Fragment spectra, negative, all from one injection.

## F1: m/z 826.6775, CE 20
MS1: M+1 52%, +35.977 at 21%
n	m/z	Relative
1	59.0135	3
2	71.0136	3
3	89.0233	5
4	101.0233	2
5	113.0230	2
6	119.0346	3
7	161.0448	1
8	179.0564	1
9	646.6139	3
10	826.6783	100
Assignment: [M-H]- of HexCer 42:1;O3, C48H93NO9. (p = 0.92). Eluted at 726 s.
Peaks: m/z 826.6783 C48H92NO9- (precursor); m/z 646.6139 C42H80NO3-; m/z 179.0564 C6H11O6-; m/z 161.0448 C6H9O5-; m/z 119.0346 C4H7O4-; m/z 101.0233 C4H5O3-; m/z 89.0233 C3H5O3-; m/z 71.0136 C3H3O2-; m/z 59.0135 C2H3O2-

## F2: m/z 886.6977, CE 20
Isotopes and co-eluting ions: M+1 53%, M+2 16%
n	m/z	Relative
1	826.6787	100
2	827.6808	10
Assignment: [M+CH3COO]- of HexCer 42:1;O3, C48H93NO9. (p = 0.99). Eluted at 726 s.
Peaks: m/z 826.6787 C48H92NO9- (C2H4O2 lost)

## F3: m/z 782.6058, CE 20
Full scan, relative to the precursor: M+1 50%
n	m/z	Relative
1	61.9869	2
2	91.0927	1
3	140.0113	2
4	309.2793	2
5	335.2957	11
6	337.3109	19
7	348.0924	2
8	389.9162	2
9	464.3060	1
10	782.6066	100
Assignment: The ion is C45H85NO7P-. (p = 0.94). Eluted at 728 s.
Peaks: m/z 782.6066 C45H85NO7P- (precursor); m/z 337.3109 C22H41O2-; m/z 335.2957 C22H39O2-; m/z 309.2793 C20H37O2-; m/z 140.0113 C2H7NO4P-

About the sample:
Source given for the study: Mesocricetus auratus
Mass spectrometer: Agilent 6545 QTOF
Preparation in this study: Right brain hemisphere snap-frozen, lipids extracted at CEMBIO; reversed-phase UHPLC (Poroshell 120 EC-C18) with Agilent 6545 QTOF-MS, positive and negative ESI, iterative MS/MS.
Sample: chromatography: Reversed phase; Agilent InfinityLab Poroshell 120 EC-C18 (100 x 3mm,2.7um); material: Brain
Study: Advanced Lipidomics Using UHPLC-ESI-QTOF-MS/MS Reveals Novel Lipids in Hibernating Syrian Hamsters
